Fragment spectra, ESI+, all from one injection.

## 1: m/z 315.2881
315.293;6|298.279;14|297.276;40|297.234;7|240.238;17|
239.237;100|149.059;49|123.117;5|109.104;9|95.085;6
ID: Ion C19H39O3+, likely [M+H]+ of C19H38O3; structure open. Likely class: Fatty Acyls. RT = 472 s.
Assigned peaks: 315.293 = precursor | 297.276 = C19H37O2+ loss of H2O | 239.237 = C16H31O+ loss of C3H8O2 | 123.117 = C9H15+ | 95.085 = C7H11+
Ranked candidates for C19H38O3 [M+H]+: 3-hydroxypropyl hexadecanoate, CCCCCCCCCCCCCCCC(=O)OCCCO, p=0.18 | 2-hydroxypropyl hexadecanoate, CCCCCCCCCCCCCCCC(=O)OCC(C)O, p=0.05 | none of these, p=0.77

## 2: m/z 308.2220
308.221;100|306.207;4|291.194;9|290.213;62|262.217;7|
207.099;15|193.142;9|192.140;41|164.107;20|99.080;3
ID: Ion C18H30NO3+, likely [M+H]+ of C18H29NO3; structure open. RT = 342 s.
Assigned peaks: 308.221 = precursor | 291.194 = C18H27O3+ loss of NH3 | 290.213 = C18H28NO2+ loss of H2O | 262.217 = C17H28NO+ loss of CH2O2 | 192.140 = C12H18NO+ | 164.107 = C10H14NO+ | 99.080 = C6H11O+
Ranked candidates for C18H29NO3 [M+H]+: CCCCCc1ccc(C(=O)CCCCCCCC(=O)O)[nH]1 (in silico), p=0.18 | none of these, p=0.82

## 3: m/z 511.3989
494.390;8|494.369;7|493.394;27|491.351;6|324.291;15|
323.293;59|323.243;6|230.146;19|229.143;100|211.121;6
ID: Ion C30H55O6+, likely [M+H]+ of C30H54O6; structure open. RT = 508 s.
Assigned peaks: 493.394 = C30H53O5+ loss of H2O | 323.293 = C21H39O2+ | 323.243 = C16H35O6+ | 229.143 = C12H21O4+
Ranked candidates for C30H54O6 [M+H]+: CCCCCCCCC=CCCCCCCCC(=O)OCC(C)OC(=O)CCCCCCCC(=O)O (in silico), p=0.05 | CCCCCCCCC=CCCCCCCCC(=O)OCCCOC(=O)CCCCCCCC(=O)O (in silico), p=0.05 | CCCCCCCCC=CCCCCCCCC(=O)OC(C)COC(=O)CCCCCCCC(=O)O (in silico), p=0.04 | none of these, p=0.86

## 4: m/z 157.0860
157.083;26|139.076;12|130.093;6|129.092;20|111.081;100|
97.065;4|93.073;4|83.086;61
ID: The ion is C8H13O3+. RT = 157 s.
Assigned peaks: 139.076 = C8H11O2+ loss of H2O | 129.092 = C7H13O2+ loss of CO | 111.081 = C7H11O+ loss of CH2O2 | 97.065 = C6H9O+ loss of C2H4O2 | 83.086 = C6H11+ loss of C2H2O3

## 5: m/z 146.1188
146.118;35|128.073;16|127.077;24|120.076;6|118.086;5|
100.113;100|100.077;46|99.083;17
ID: The ion is C7H16NO2+. RT = 60 s.
Assigned peaks: 146.118 = precursor | 118.086 = C5H12NO2+ loss of C2H4 | 100.113 = C6H14N+ loss of CH2O2 | 100.077 = C5H10NO+ loss of C2H6O

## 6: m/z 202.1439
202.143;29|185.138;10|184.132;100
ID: Ion C10H20NO3+, likely [M+H]+ of C10H19NO3; structure open. RT = 163 s.
Assigned peaks: 202.143 = precursor | 184.132 = C10H18NO2+ loss of H2O
Ranked candidates for C10H19NO3 [M+H]+: 9-(methylamino)-9-oxononanoic acid, CNC(=O)CCCCCCCC(=O)O, p=0.31 | none of these, p=0.69

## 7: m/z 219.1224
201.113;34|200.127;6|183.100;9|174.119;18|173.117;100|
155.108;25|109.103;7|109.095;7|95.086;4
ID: Ion C10H19O5+, likely [M+H]+ of C10H18O5; structure open. RT = 170 s.
Assigned peaks: 201.113 = C10H17O4+ loss of H2O | 183.100 = C10H15O3+ loss of 2 H2O | 173.117 = C9H17O3+ loss of CH2O2 | 155.108 = C9H15O2+ loss of CH2O2 + H2O | 95.086 = C7H11+
Ranked candidates for C10H18O5 [M+H]+: 2-Hydroxydecanedioic acid, O=C(O)CCCCCCCC(O)C(=O)O, p=0.29 | none of these, p=0.71

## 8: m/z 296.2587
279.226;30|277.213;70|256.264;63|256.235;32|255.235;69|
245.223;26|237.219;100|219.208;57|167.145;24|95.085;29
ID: The ion is C18H34NO2+. RT = 427 s.
Assigned peaks: 255.235 = C16H31O2+ loss of C2H3N | 237.219 = C16H29O+ loss of C2H5NO | 219.208 = C16H27+ loss of C2H7NO2 | 167.145 = C11H19O+ | 95.085 = C7H11+

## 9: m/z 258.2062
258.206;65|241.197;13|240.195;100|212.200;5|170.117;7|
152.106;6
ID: Ion C14H28NO3+, likely [M+H]+ of C14H27NO3; structure open. RT = 247 s.
Assigned peaks: 258.206 = precursor | 240.195 = C14H26NO2+ loss of H2O | 212.200 = C13H26NO+ loss of CH2O2 | 170.117 = C9H16NO2+ loss of C5H12O
Ranked candidates for C14H27NO3 [M+H]+: 9-oxo-9-(pentylamino)nonanoic acid, CCCCCNC(=O)CCCCCCCC(=O)O, p=0.26 | CCC(C)CNC(=O)CCCCCCCC(=O)O (in silico), p=0.07 | none of these, p=0.67

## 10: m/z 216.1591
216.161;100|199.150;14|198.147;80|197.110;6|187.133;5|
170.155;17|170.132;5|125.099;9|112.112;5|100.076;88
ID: Ion C11H22NO3+, likely [M+H]+ of C11H21NO3; structure open. RT = 193 s.
Assigned peaks: 216.161 = precursor | 198.147 = C11H20NO2+ loss of H2O | 187.133 = C10H19O3+ loss of CH3N | 170.155 = C10H20NO+ loss of CH2O2 | 112.112 = C7H14N+ | 100.076 = C5H10NO+

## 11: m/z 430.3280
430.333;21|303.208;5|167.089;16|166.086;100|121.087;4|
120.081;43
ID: Ion C27H44NO3+, likely [M+H]+ of C27H43NO3; structure open. Likely class: Carboxylic acids and derivatives. RT = 458 s.
Assigned peaks: 430.333 = precursor | 166.086 = C9H12NO2+ | 120.081 = C8H10N+

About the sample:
Organism: Homo sapiens
MS platform: maXis
Treatment: decomposition of donor body outdoors
Material: skin swab
Extract: 80% methanol
Clinical group: deceased
Method: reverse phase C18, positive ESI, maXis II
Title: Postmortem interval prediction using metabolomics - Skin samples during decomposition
